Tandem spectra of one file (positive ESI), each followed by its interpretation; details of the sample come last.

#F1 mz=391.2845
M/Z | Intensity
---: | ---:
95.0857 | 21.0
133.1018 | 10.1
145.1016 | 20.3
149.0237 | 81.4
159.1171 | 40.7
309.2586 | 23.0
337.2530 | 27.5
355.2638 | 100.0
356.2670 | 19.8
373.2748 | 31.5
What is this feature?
Ion formula C24H39O4+; adduct and structure open. Class: Steroids and steroid derivatives. Retention 0.3 min.
Fragment ions: 95.0857 C7H11+; 133.1018 C10H13+; 145.1016 C11H13+; 149.0237 C8H5O3+; 159.1171 C12H15+; 309.2586 C23H33+ loss of CH6O4; 337.2530 C24H33O+ loss of 3 H2O; 355.2638 C24H35O2+ loss of 2 H2O; 373.2748 C24H37O3+ loss of H2O

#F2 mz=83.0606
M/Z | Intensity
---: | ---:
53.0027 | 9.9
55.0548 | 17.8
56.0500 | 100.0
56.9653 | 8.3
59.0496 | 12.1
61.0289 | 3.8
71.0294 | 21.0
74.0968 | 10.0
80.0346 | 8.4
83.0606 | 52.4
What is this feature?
Likely formula C4H6N2 ([M+H]+, ion C4H7N2+). Retention 0.4 min.
Fragment ions: 56.0500 C3H6N+ loss of HCN; 83.0606 C4H7N2+ (precursor)
Chance of each structure for C4H6N2 [M+H]+: 31% Fomepizole, Cc1cn[nH]c1; 6% 4-methylimidazole, Cc1cnc[nH]1; 63% not listed

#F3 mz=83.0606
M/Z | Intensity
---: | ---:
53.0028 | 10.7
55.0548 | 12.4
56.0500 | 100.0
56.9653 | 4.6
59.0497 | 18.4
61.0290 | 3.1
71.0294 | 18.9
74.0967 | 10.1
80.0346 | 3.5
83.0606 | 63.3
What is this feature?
Likely formula C4H6N2 ([M+H]+, ion C4H7N2+). Retention 0.6 min.
Fragment ions: 56.0500 C3H6N+ loss of HCN; 83.0606 C4H7N2+ (precursor)
Chance of each structure for C4H6N2 [M+H]+: 31% Fomepizole, Cc1cn[nH]c1; 6% 4-methylimidazole, Cc1cnc[nH]1; 63% not listed

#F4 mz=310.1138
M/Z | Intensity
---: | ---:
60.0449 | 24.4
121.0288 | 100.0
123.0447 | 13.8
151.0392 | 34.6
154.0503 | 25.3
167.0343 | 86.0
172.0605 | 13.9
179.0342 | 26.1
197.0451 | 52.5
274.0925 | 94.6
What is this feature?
N-acetylneuraminate, C11H19NO9, [M+H]+, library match (level 2). SMILES CC(O)=NC1C(O)CC(O)(C(=O)O)OC1C(O)C(O)CO The spectrum does not separate it from Aceneuramic acid (CC(=O)NC(C(O)CC(=O)C(=O)O)C(O)C(O)C(O)CO). Belongs to Organic oxygen compounds / Organooxygen compounds. Retention 0.6 min.
Fragment ions: 60.0449 C2H6NO+; 121.0288 C7H5O2+; 123.0447 C7H7O2+; 151.0392 C8H7O3+; 154.0503 C7H8NO3+; 167.0343 C8H7O4+; 172.0605 C7H10NO4+; 179.0342 C9H7O4+; 197.0451 C9H9O5+; 274.0925 C11H16NO7+ loss of 2 H2O

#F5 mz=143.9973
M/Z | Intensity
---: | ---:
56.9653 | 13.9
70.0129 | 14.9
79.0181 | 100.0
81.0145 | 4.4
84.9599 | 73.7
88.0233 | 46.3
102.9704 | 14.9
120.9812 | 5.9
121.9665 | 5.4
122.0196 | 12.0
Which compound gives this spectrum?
Unassigned. Retention 0.8 min.

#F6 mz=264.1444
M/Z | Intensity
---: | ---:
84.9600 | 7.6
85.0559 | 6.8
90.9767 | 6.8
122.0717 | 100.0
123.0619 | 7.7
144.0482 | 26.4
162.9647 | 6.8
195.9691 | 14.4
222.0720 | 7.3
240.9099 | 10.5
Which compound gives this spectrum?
Not annotated. Retention 0.8 min.

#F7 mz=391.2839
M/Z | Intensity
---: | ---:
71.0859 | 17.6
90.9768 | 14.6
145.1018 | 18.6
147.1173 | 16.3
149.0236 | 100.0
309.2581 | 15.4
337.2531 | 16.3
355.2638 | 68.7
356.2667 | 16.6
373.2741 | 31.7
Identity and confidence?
Ion formula C24H39O4+; adduct and structure open. Class: Steroids and steroid derivatives. Retention 1.0 min.
Fragment ions: 71.0859 C5H11+; 145.1018 C11H13+; 147.1173 C11H15+; 149.0236 C8H5O3+; 309.2581 C23H33+ loss of CH6O4; 337.2531 C24H33O+ loss of 3 H2O; 355.2638 C24H35O2+ loss of 2 H2O; 373.2741 C24H37O3+ loss of H2O

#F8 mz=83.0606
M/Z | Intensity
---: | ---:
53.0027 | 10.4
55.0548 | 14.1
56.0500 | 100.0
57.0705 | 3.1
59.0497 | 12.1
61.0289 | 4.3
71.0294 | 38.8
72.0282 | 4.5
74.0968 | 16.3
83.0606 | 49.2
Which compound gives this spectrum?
Likely formula C4H6N2 ([M+H]+, ion C4H7N2+). Retention 1.1 min.
Fragment ions: 56.0500 C3H6N+ loss of HCN; 83.0606 C4H7N2+ (precursor)
Chance of each structure for C4H6N2 [M+H]+: 31% Fomepizole, Cc1cn[nH]c1; 6% 4-methylimidazole, Cc1cnc[nH]1; 63% not listed

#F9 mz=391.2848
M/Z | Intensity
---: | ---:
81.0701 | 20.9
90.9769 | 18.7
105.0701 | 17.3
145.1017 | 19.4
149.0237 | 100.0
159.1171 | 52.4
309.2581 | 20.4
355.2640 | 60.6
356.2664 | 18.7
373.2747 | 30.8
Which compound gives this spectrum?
Ion formula C24H39O4+; adduct and structure open. Class: Steroids and steroid derivatives. Retention 1.2 min.
Fragment ions: 81.0701 C6H9+; 105.0701 C8H9+; 145.1017 C11H13+; 149.0237 C8H5O3+; 159.1171 C12H15+; 309.2581 C23H33+ loss of CH6O4; 355.2640 C24H35O2+ loss of 2 H2O; 373.2747 C24H37O3+ loss of H2O

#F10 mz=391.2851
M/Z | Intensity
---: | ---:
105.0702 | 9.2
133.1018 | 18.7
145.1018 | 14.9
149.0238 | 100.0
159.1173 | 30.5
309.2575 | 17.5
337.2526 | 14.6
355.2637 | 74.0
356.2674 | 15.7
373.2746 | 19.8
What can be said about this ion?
Ion formula C24H39O4+; adduct and structure open. Class: Steroids and steroid derivatives. Retention 1.4 min.
Fragment ions: 105.0702 C8H9+; 133.1018 C10H13+; 145.1018 C11H13+; 149.0238 C8H5O3+; 159.1173 C12H15+; 309.2575 C23H33+ loss of CH6O4; 337.2526 C24H33O+ loss of 3 H2O; 355.2637 C24H35O2+ loss of 2 H2O; 373.2746 C24H37O3+ loss of H2O

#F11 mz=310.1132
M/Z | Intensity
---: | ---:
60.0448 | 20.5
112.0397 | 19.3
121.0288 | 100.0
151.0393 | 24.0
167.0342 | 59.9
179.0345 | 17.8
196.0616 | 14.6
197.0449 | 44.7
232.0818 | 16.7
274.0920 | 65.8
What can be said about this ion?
Level 2: N-acetylneuraminate | C11H19NO9 | [M+H]+ | CC(O)=NC1C(O)CC(O)(C(=O)O)OC1C(O)C(O)CO. (Organooxygen compounds). Retention 1.4 min.
Fragment ions: 60.0448 C2H6NO+; 112.0397 C5H6NO2+; 121.0288 C7H5O2+; 151.0393 C8H7O3+; 167.0342 C8H7O4+; 179.0345 C9H7O4+; 196.0616 C9H10NO4+; 197.0449 C9H9O5+; 232.0818 C9H14NO6+ loss of C2H6O3; 274.0920 C11H16NO7+ loss of 2 H2O

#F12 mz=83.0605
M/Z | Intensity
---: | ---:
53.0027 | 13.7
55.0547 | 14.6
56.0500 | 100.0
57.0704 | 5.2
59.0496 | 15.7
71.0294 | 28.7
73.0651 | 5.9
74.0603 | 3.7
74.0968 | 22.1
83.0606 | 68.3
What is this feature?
Likely formula C4H6N2 ([M+H]+, ion C4H7N2+). Retention 1.4 min.
Fragment ions: 56.0500 C3H6N+ loss of HCN; 83.0606 C4H7N2+ (precursor)
Chance of each structure for C4H6N2 [M+H]+: 31% Fomepizole, Cc1cn[nH]c1; 6% 4-methylimidazole, Cc1cnc[nH]1; 63% not listed

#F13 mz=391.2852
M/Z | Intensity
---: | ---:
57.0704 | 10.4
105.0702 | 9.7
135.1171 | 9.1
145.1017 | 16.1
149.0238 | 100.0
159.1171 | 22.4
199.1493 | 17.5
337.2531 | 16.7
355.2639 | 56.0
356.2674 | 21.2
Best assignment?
Ion formula C24H39O4+; adduct and structure open. Class: Steroids and steroid derivatives. Retention 1.6 min.
Fragment ions: 57.0704 C4H9+; 105.0702 C8H9+; 135.1171 C10H15+; 145.1017 C11H13+; 149.0238 C8H5O3+; 159.1171 C12H15+; 199.1493 C15H19+; 337.2531 C24H33O+ loss of 3 H2O; 355.2639 C24H35O2+ loss of 2 H2O

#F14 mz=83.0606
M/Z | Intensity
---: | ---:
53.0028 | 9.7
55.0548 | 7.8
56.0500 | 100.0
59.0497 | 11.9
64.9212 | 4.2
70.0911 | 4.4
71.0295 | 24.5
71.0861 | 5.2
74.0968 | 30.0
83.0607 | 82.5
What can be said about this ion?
Likely formula C4H6N2 ([M+H]+, ion C4H7N2+). Retention 1.6 min.
Fragment ions: 56.0500 C3H6N+ loss of HCN; 83.0607 C4H7N2+ (precursor)
Chance of each structure for C4H6N2 [M+H]+: 31% Fomepizole, Cc1cn[nH]c1; 6% 4-methylimidazole, Cc1cnc[nH]1; 63% not listed

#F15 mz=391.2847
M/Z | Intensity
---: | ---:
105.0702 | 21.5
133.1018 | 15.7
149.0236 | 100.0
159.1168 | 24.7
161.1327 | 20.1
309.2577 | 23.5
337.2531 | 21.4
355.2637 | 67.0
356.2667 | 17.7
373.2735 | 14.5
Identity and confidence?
Ion formula C24H39O4+; adduct and structure open. Class: Steroids and steroid derivatives. Retention 1.7 min.
Fragment ions: 105.0702 C8H9+; 133.1018 C10H13+; 149.0236 C8H5O3+; 159.1168 C12H15+; 161.1327 C12H17+; 309.2577 C23H33+ loss of CH6O4; 337.2531 C24H33O+ loss of 3 H2O; 355.2637 C24H35O2+ loss of 2 H2O; 373.2735 C24H37O3+ loss of H2O

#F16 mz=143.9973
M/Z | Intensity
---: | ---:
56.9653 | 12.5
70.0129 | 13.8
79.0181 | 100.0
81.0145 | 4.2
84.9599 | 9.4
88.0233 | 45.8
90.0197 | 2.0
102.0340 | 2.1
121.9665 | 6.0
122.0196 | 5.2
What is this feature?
Unassigned. Retention 1.9 min.

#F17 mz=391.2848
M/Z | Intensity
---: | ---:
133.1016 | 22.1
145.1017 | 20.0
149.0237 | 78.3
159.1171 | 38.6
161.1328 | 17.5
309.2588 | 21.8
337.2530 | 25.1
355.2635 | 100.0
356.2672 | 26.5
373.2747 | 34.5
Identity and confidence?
Ion formula C24H39O4+; adduct and structure open. Class: Steroids and steroid derivatives. Retention 1.9 min.
Fragment ions: 133.1016 C10H13+; 145.1017 C11H13+; 149.0237 C8H5O3+; 159.1171 C12H15+; 161.1328 C12H17+; 309.2588 C23H33+ loss of CH6O4; 337.2530 C24H33O+ loss of 3 H2O; 355.2635 C24H35O2+ loss of 2 H2O; 373.2747 C24H37O3+ loss of H2O

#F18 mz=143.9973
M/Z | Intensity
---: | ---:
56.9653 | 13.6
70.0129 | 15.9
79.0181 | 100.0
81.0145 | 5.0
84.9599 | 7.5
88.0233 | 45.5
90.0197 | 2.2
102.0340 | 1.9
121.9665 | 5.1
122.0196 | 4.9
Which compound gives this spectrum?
Not annotated. Retention 2.0 min.

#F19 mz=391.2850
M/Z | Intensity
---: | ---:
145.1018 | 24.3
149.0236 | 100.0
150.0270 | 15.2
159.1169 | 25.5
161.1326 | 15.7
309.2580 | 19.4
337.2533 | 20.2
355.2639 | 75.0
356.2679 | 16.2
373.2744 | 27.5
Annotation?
Ion formula C24H39O4+; adduct and structure open. Class: Steroids and steroid derivatives. Retention 2.1 min.
Fragment ions: 145.1018 C11H13+; 149.0236 C8H5O3+; 159.1169 C12H15+; 161.1326 C12H17+; 309.2580 C23H33+ loss of CH6O4; 337.2533 C24H33O+ loss of 3 H2O; 355.2639 C24H35O2+ loss of 2 H2O; 373.2744 C24H37O3+ loss of H2O

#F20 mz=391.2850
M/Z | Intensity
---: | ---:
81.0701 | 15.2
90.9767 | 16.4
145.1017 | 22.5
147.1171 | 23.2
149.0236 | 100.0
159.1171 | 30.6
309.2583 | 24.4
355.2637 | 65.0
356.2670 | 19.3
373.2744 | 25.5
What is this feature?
Ion formula C24H39O4+; adduct and structure open. Class: Steroids and steroid derivatives. Retention 2.3 min.
Fragment ions: 81.0701 C6H9+; 145.1017 C11H13+; 147.1171 C11H15+; 149.0236 C8H5O3+; 159.1171 C12H15+; 309.2583 C23H33+ loss of CH6O4; 355.2637 C24H35O2+ loss of 2 H2O; 373.2744 C24H37O3+ loss of H2O

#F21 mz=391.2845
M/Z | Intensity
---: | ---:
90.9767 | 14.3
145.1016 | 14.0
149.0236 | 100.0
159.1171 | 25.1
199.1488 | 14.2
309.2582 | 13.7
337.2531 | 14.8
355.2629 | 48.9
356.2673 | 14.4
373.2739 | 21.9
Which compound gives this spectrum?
Ion formula C24H39O4+; adduct and structure open. Class: Steroids and steroid derivatives. Retention 2.4 min.
Fragment ions: 145.1016 C11H13+; 149.0236 C8H5O3+; 159.1171 C12H15+; 199.1488 C15H19+; 309.2582 C23H33+ loss of CH6O4; 337.2531 C24H33O+ loss of 3 H2O; 355.2629 C24H35O2+ loss of 2 H2O; 373.2739 C24H37O3+ loss of H2O

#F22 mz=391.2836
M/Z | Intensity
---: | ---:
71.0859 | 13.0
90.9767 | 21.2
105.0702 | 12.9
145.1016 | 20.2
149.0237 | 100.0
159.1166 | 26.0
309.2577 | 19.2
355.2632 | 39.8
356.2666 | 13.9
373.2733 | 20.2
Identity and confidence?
Best ion formula, uncertain: C24H39O4+. Class: Steroids and steroid derivatives. Retention 2.6 min.
Fragment ions: 71.0859 C5H11+; 105.0702 C8H9+; 145.1016 C11H13+; 149.0237 C8H5O3+; 159.1166 C12H15+; 309.2577 C23H33+ loss of CH6O4; 355.2632 C24H35O2+ loss of 2 H2O; 373.2733 C24H37O3+ loss of H2O

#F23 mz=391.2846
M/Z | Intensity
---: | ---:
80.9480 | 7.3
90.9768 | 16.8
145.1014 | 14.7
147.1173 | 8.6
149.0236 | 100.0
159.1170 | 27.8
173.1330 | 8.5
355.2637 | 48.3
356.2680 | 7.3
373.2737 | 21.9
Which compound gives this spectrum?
Ion formula C24H39O4+; adduct and structure open. Class: Steroids and steroid derivatives. Retention 2.8 min.
Fragment ions: 145.1014 C11H13+; 147.1173 C11H15+; 149.0236 C8H5O3+; 159.1170 C12H15+; 173.1330 C13H17+; 355.2637 C24H35O2+ loss of 2 H2O; 373.2737 C24H37O3+ loss of H2O

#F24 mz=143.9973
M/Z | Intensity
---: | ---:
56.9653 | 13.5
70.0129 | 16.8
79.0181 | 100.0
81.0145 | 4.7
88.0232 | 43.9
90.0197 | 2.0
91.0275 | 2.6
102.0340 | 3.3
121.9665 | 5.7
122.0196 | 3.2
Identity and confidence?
Unassigned. Retention 3.1 min.

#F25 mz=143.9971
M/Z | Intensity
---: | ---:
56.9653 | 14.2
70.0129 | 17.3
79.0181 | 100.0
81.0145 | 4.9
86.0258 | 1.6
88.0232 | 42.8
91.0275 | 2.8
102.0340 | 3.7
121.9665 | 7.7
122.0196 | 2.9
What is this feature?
Not annotated. Retention 3.4 min.

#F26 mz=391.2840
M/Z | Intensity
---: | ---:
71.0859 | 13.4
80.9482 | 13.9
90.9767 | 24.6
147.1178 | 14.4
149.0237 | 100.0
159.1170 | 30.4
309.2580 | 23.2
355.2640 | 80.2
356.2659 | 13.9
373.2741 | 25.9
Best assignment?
Ion formula C24H39O4+; adduct and structure open. Class: Steroids and steroid derivatives. Retention 3.6 min.
Fragment ions: 71.0859 C5H11+; 147.1178 C11H15+; 149.0237 C8H5O3+; 159.1170 C12H15+; 309.2580 C23H33+ loss of CH6O4; 355.2640 C24H35O2+ loss of 2 H2O; 373.2741 C24H37O3+ loss of H2O

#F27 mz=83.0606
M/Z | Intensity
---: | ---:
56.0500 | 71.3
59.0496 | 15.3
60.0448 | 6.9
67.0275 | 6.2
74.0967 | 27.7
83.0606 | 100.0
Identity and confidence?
Likely formula C4H6N2 ([M+H]+, ion C4H7N2+). Class: Azoles. Retention 3.7 min.
Fragment ions: 56.0500 C3H6N+ loss of HCN; 83.0606 C4H7N2+ (precursor)
Chance of each structure for C4H6N2 [M+H]+: 42% Fomepizole, Cc1cn[nH]c1; 8% 1-Methylimidazole, Cn1ccnc1; 7% 4-methylimidazole, Cc1cnc[nH]1; 43% not listed

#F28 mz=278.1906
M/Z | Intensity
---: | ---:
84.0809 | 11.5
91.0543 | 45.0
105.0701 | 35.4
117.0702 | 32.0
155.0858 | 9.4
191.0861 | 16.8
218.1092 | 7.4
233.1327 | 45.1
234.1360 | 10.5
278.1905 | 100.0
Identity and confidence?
C20H23N, seen as [M+H]+. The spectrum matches Amitriptyline, CN(C)CCC=C1c2ccccc2CCc2ccccc21 (MSI level 2). Belongs to Benzenoids / Dibenzocycloheptenes. Retention 3.8 min.
Fragment ions: 84.0809 C5H10N+; 91.0543 C7H7+ benzyl/tropylium; 105.0701 C8H9+; 117.0702 C9H9+; 155.0858 C12H11+; 191.0861 C15H11+ loss of C5H13N; 218.1092 C17H14+•; 233.1327 C18H17+ loss of C2H7N; 278.1905 C20H24N+ (precursor)

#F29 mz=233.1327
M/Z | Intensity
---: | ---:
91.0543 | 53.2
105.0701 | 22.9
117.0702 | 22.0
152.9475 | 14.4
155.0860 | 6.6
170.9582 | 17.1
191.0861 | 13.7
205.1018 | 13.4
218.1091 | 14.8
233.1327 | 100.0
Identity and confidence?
Ion formula C18H17+; adduct and structure open. May be an in-source fragment. Retention 3.9 min.
Fragment ions: 91.0543 C7H7+; 105.0701 C8H9+; 117.0702 C9H9+; 155.0860 C12H11+ loss of C6H6; 191.0861 C15H11+ loss of C3H6; 205.1018 C16H13+ loss of C2H4; 218.1091 C17H14+•; 233.1327 C18H17+ (precursor)

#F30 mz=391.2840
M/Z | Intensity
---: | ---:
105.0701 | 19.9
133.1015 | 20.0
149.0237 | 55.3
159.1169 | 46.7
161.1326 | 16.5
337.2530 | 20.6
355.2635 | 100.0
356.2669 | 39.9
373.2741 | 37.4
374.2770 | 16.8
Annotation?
Ion formula C24H39O4+; adduct and structure open. Class: Steroids and steroid derivatives. Retention 4.0 min.
Fragment ions: 105.0701 C8H9+; 133.1015 C10H13+; 149.0237 C8H5O3+; 159.1169 C12H15+; 161.1326 C12H17+; 337.2530 C24H33O+ loss of 3 H2O; 355.2635 C24H35O2+ loss of 2 H2O; 373.2741 C24H37O3+ loss of H2O

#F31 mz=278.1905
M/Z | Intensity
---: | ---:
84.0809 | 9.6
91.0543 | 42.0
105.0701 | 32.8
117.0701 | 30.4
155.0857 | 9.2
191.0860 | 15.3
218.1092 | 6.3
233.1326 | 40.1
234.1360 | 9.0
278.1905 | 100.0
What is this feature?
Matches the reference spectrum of Amitriptyline. Formula C20H23N, ion [M+H]+, structure CN(C)CCC=C1c2ccccc2CCc2ccccc21. Class: Dibenzocycloheptenes. Retention 4.2 min.
Fragment ions: 84.0809 C5H10N+; 91.0543 C7H7+ benzyl/tropylium; 105.0701 C8H9+; 117.0701 C9H9+; 155.0857 C12H11+; 191.0860 C15H11+ loss of C5H13N; 218.1092 C17H14+•; 233.1326 C18H17+ loss of C2H7N; 278.1905 C20H24N+ (precursor)

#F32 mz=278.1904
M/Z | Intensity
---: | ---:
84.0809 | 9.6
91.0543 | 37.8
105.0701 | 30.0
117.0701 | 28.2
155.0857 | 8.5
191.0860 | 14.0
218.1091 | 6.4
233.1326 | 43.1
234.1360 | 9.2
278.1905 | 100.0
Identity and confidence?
[M+H]+ of Amitriptyline (C20H23N); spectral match. N(C)(C)CCC=C1c2ccccc2CCc2ccccc21. Belongs to Benzenoids > Dibenzocycloheptenes. Retention 4.4 min.
Fragment ions: 84.0809 C5H10N+; 91.0543 C7H7+ benzyl/tropylium; 105.0701 C8H9+; 117.0701 C9H9+; 155.0857 C12H11+; 191.0860 C15H11+ loss of C5H13N; 218.1091 C17H14+•; 233.1326 C18H17+ loss of C2H7N; 278.1905 C20H24N+ (precursor)

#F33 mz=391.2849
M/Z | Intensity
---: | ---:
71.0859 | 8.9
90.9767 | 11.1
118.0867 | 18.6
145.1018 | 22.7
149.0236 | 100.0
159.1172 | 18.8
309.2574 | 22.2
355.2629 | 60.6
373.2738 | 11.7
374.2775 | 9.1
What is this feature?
Ion formula C24H39O4+; adduct and structure open. Class: Steroids and steroid derivatives. Retention 4.4 min.
Fragment ions: 71.0859 C5H11+; 145.1018 C11H13+; 149.0236 C8H5O3+; 159.1172 C12H15+; 309.2574 C23H33+ loss of CH6O4; 355.2629 C24H35O2+ loss of 2 H2O; 373.2738 C24H37O3+ loss of H2O

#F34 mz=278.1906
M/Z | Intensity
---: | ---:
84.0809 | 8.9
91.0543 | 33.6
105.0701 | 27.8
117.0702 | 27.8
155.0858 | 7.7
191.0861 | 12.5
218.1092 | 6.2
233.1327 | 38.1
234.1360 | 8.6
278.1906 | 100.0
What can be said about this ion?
Neutral formula C20H23N ([M+H]+); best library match Amitriptyline, SMILES CN(C)CCC=C1c2ccccc2CCc2ccccc21. (Benzenoids / Dibenzocycloheptenes). Retention 4.7 min.
Fragment ions: 84.0809 C5H10N+; 91.0543 C7H7+ benzyl/tropylium; 105.0701 C8H9+; 117.0702 C9H9+; 155.0858 C12H11+; 191.0861 C15H11+ loss of C5H13N; 218.1092 C17H14+•; 233.1327 C18H17+ loss of C2H7N; 278.1906 C20H24N+ (precursor)

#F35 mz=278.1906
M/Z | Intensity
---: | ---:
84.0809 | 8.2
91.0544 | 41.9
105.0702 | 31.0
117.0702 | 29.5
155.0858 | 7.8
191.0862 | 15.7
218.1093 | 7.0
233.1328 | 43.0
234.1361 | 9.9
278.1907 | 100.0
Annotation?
Ion formula C20H24N+; adduct and structure open. Class: Dibenzocycloheptenes. Retention 4.9 min.
Fragment ions: 84.0809 C5H10N+; 91.0544 C7H7+; 105.0702 C8H9+; 117.0702 C9H9+; 155.0858 C12H11+; 191.0862 C15H11+ loss of C5H13N; 218.1093 C17H14+•; 233.1328 C18H17+ loss of C2H7N; 278.1907 C20H24N+ (precursor)

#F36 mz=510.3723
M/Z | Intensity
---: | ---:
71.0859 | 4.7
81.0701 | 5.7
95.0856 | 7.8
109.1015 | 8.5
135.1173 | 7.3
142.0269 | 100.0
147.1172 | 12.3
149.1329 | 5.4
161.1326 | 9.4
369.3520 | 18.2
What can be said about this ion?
C29H52NO4P, [M+H]+, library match (level 2). SMILES CC(C)CCCC(C)C1CCC2C3CC=C4CC(OP(=O)(O)OCCN)CCC4(C)C3CCC12C. Retention 4.9 min.
Fragment ions: 71.0859 C5H11+ from *CCC(C)C; 81.0701 C6H9+; 95.0856 C7H11+; 109.1015 C8H13+; 135.1173 C10H15+; 142.0269 C2H9NO4P+; 147.1172 C11H15+; 149.1329 C11H17+; 161.1326 C12H17+; 369.3520 C27H45+ from *C1CCC2(C)C(=CCC3C2CCC2(C)C(C(C)CCCC(C)C)CCC32)C1

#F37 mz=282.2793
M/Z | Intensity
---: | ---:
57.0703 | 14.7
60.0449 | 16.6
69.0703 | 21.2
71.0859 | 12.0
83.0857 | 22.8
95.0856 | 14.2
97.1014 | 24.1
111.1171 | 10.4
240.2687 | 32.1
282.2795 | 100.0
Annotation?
Ion formula C18H36NO+; adduct and structure open. Retention 5.0 min.
Fragment ions: 57.0703 C4H9+; 60.0449 C2H6NO+; 69.0703 C5H9+; 71.0859 C5H11+; 83.0857 C6H11+; 95.0856 C7H11+; 97.1014 C7H13+; 111.1171 C8H15+; 240.2687 C16H34N+ loss of C2H2O; 282.2795 C18H36NO+ (precursor)

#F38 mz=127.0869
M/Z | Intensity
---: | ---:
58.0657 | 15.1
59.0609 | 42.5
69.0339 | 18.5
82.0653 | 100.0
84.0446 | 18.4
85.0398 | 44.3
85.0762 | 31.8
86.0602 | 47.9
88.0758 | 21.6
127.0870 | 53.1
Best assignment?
Ion formula C6H11N2O+; adduct and structure open. Retention 5.1 min.
Fragment ions: 58.0657 C3H8N+ loss of C3H3NO; 59.0609 C2H7N2+ loss of C4H4O; 69.0339 C4H5O+ loss of C2H6N2; 82.0653 C5H8N+ loss of CH3NO; 84.0446 C4H6NO+ loss of C2H5N; 85.0398 C3H5N2O+ loss of C3H6; 85.0762 C4H9N2+ loss of C2H2O; 86.0602 C4H8NO+ loss of C2H3N; 88.0758 C4H10NO+ loss of C2HN; 127.0870 C6H11N2O+ (precursor)

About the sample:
Instrument: Q-Exactive
This injection: run type: blank
Title: ApoEKO IHC mousegut
